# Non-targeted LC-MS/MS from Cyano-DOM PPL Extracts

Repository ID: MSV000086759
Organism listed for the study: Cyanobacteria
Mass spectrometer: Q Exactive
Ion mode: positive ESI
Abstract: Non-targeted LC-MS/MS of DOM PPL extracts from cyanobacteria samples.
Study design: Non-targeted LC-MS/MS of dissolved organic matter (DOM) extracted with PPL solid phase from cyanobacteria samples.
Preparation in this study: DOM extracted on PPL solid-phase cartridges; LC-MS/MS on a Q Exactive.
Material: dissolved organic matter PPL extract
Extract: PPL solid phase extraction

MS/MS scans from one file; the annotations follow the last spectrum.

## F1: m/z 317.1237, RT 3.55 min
317.1217 0.604 C14H21O8+ precursor
300.1162 0.136
282.1412 0.077
282.1055 0.175
264.1315 0.067
254.1110 0.091
253.1072 0.072 C13H17O5+ (CH2O2 + H2O lost)
236.1006 0.084
203.0912 0.405 C9H15O5+
189.0757 0.183 C8H13O5+
185.0812 0.182 C9H13O4+
171.0650 0.147 C8H11O4+
169.0858 0.070 C9H13O3+
147.0653 0.301 C6H11O4+
139.0755 0.085 C8H11O2+
129.0547 0.590 C6H9O3+
123.0804 0.091 C8H11O+
115.0755 0.272 C6H11O2+
115.0392 0.677 C5H7O3+
111.0443 1.000 C6H7O2+
109.0652 0.078 C7H9O+
107.0858 0.069 C8H11+
101.0601 0.802 C5H9O2+
99.0444 0.073 C5H7O2+
97.0653 0.130 C6H9O+
87.0443 0.793 C4H7O2+
83.0493 0.286 C5H7O+
55.0545 0.197 C4H7+
## F2: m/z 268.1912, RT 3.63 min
268.1908 1.000 C15H26NO3+ precursor
251.1273 0.036
251.0907 0.030
250.1795 0.019 C15H24NO2+ (H2O lost)
250.1452 0.036
250.1095 0.083
233.1172 0.040
233.0806 0.015
232.1006 0.021
227.0912 0.016
222.1491 0.014 C13H20NO2+ (C2H6O lost)
222.1125 0.041
208.0990 0.025
205.1223 0.017 C13H17O2+ (C2H9NO lost)
205.0852 0.017
204.1073 0.022
175.0753 0.026
137.0595 0.018 C8H9O2+
135.0805 0.015 C9H11O+
125.0598 0.017 C7H9O2+
121.0646 0.024 C8H9O+
117.0546 0.020 C5H9O3+
111.0442 0.017 C6H7O2+
107.0858 0.016 C8H11+
101.0601 0.141 C5H9O2+
73.0283 0.016 C3H5O2+
59.0492 0.018 C3H7O+
58.0654 0.132 C3H8N+
## F3: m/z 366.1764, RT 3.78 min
349.1664 0.025
349.1293 0.048
348.1484 0.040
331.1395 0.954 C15H23O8+ (H2O + NH3 lost)
313.1416 0.017
303.1235 0.022
285.1126 0.017
221.1026 0.022
217.1065 0.048 C10H17O5+
203.0912 1.000 C9H15O5+
185.0807 0.959 C9H13O4+
147.0651 0.138 C6H11O4+
139.0750 0.023
129.0546 0.365 C6H9O3+
125.0596 0.017
123.0804 0.038
115.0754 0.017
113.0597 0.023
111.0443 0.524 C6H7O2+
103.0393 0.018
101.0600 0.295 C5H9O2+
99.0442 0.021
97.0649 0.036
89.0595 0.018
83.0492 0.069 C5H7O+
74.0965 0.048
59.0492 0.018
55.0545 0.060 C4H7+
## F4: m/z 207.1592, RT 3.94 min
189.1273 0.032
189.0903 0.038
179.1064 0.033
165.1272 0.012
165.0910 0.062
161.1324 0.023
161.0962 0.056
149.0961 0.026
147.1168 0.030
147.0804 0.040
137.0960 0.024
133.1011 0.037
131.1066 0.062 C7H15O2+ (C3H8O2 lost)
123.0807 0.017
121.1012 0.020
121.0654 0.014
119.0857 0.036
117.0910 0.011
111.0443 0.016
109.1017 0.012
109.0651 0.015
107.0858 0.022
105.0702 0.018
95.0493 0.015
93.0700 0.011
73.0649 1.000 C4H9O+
59.0494 0.163 C3H7O+
57.0337 0.051 C3H5O+
## F5: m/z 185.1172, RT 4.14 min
185.1160 0.062 C10H17O3+ precursor
167.1066 0.417 C10H15O2+ (H2O lost)
167.0703 0.044
153.0547 0.067
149.0961 0.108 C10H13O+ (2 H2O lost)
143.0703 0.220 C7H11O3+ (C3H6 lost)
139.1116 0.201 C9H15O+ (CH2O2 lost)
139.0754 0.042 C8H11O2+ (C2H6O lost)
135.0440 0.138
125.0961 1.000 C8H13O+ (C2H4O2 lost)
125.0598 0.330 C7H9O2+ (C3H8O lost)
123.1169 0.119 C9H15+ (CH2O3 lost)
121.1013 0.398 C9H13+ (CH2O2 + H2O lost)
117.9799 0.053
111.0443 0.190 C6H7O2+ (C4H10O lost)
109.0650 0.391 C7H9O+ (C3H8O2 lost)
107.0858 0.326 C8H11+ (C2H6O3 lost)
107.0495 0.035
97.0651 0.259 C6H9O+ (C4H8O2 lost)
95.0857 0.047 C7H11+ (C3H6O3 lost)
93.0700 0.026
85.0649 0.030
84.9598 0.076
83.0855 0.032
81.0700 0.108 C6H9+
79.0543 0.058 C6H7+
69.0335 0.084 C4H5O+
55.0544 0.029
## F6: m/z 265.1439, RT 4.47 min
265.1438 1.000 C15H21O4+ precursor
247.1332 0.775 C15H19O3+ (H2O lost)
247.0968 0.228
229.1223 0.225 C15H17O2+ (2 H2O lost)
223.1329 0.505 C13H19O3+ (C2H2O lost)
219.1380 0.918 C14H19O2+ (CH2O2 lost)
219.1033 0.246
205.1223 0.548 C13H17O2+ (C2H4O2 lost)
205.0861 0.200 C12H13O3+ (C3H8O lost)
203.1064 0.182 C13H15O2+ (C2H6O2 lost)
201.1273 0.307 C14H17O+ (CH2O2 + H2O lost)
191.1428 0.256 C13H19O+ (C2H2O3 lost)
187.1115 0.198 C13H15O+ (C2H6O3 lost)
177.1273 0.314 C12H17O+ (C3H4O3 lost)
165.0910 0.253 C10H13O2+
163.1115 0.247 C11H15O+
161.0959 0.199 C11H13O+
159.1168 0.255 C12H15+
153.0546 0.749 C8H9O3+
149.0963 0.209 C10H13O+
123.0805 0.290 C8H11O+
121.1012 0.208 C9H13+
119.0856 0.189 C9H11+
117.0912 0.216 C6H13O2+
113.0599 0.422 C6H9O2+
111.0443 0.243 C6H7O2+
107.0859 0.193 C8H11+
59.0493 0.846 C3H7O+
## F7: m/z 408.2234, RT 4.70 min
391.1754 0.317
373.1856 0.578 C18H29O8+ (H2O + NH3 lost)
345.1696 0.174
327.1598 0.150
245.1388 0.430 C12H21O5+
227.1276 1.000 C12H19O4+
203.0909 0.174 C9H15O5+
189.1123 0.242 C9H17O4+
185.0809 0.245 C9H13O4+
169.0863 0.137 C9H13O3+
157.0863 0.134 C8H13O3+
139.0754 0.112 C8H11O2+
130.1589 0.569
129.0546 0.143 C6H9O3+
125.0962 0.265 C8H13O+
123.0804 0.225 C8H11O+
115.0757 0.162 C6H11O2+
113.0603 0.272 C6H9O2+
111.0808 0.145 C7H11O+
111.0443 0.264 C6H7O2+
109.0652 0.200 C7H9O+
101.0601 0.398 C5H9O2+
99.0443 0.610 C5H7O2+
97.1015 0.115 C7H13+
97.0650 0.508 C6H9O+
95.0857 0.112 C7H11+
74.0965 0.644
55.0545 0.119 C4H7+
## F8: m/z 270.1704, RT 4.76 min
270.1706 0.082 C14H24NO4+ precursor
253.1436 1.000 C14H21O4+ (NH3 lost)
253.1069 0.082
252.1311 0.049
235.1331 0.634 C14H19O3+ (H2O + NH3 lost)
235.0954 0.040
217.1229 0.103 C14H17O2+ (2 H2O + NH3 lost)
207.1385 0.074 C13H19O2+ (CH5NO2 lost)
207.1024 0.029
193.1226 0.051 C12H17O2+ (C2H7NO2 lost)
189.1270 0.138 C13H17O+ (CH7NO3 lost)
175.1116 0.028
165.0912 0.036
161.1323 0.044 C12H17+
161.0964 0.041 C11H13O+
147.1169 0.041 C11H15+
135.0801 0.032
133.1010 0.028
125.0597 0.135 C7H9O2+
123.0805 0.283 C8H11O+
121.1014 0.049 C9H13+
119.0856 0.048 C9H11+
113.0599 0.892 C6H9O2+
111.0809 0.039
109.0649 0.029
107.0858 0.043 C8H11+
97.0654 0.030
95.0858 0.038

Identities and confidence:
F1 (317.1237): Best ion formula, uncertain: C14H21O8+. Confidence 0.89.
F2 (268.1912): Composition C15H26NO3+; not identified further. Confidence 0.98.
F3 (366.1764): Ion C15H28NO9+, likely [M+NH4]+ of C15H24O9; structure open.
Chance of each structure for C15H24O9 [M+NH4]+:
  O=C(O)CCCCC(=O)OCC(CO)OC(=O)CCCCC(=O)O: 30%
  O=C(O)CCCCC(=O)OCC(O)COC(=O)CCCCC(=O)O (in silico): 10%
  not listed: 60%
F4 (207.1592): Ion C10H23O4+, likely [M+H]+ of C10H22O4; structure open. Likely class: Organooxygen compounds.
Chance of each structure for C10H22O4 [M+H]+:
  COCC(C)OCC(C)OCC(C)O: 44%
  2-[2-(2-methoxypropoxy)propoxy]propan-1-ol, COC(C)COC(C)COC(C)CO: 4%
  not listed: 52%
F5 (185.1172): Ion C10H17O3+, likely [M+H]+ of C10H16O3; structure open. Confidence 0.74.
F6 (265.1439): Composition C15H21O4+; not identified further. Confidence 1.00.
F7 (408.2234): Composition C18H34NO9+; not identified further. Confidence 0.99.
F8 (270.1704): Composition C14H24NO4+; not identified further.
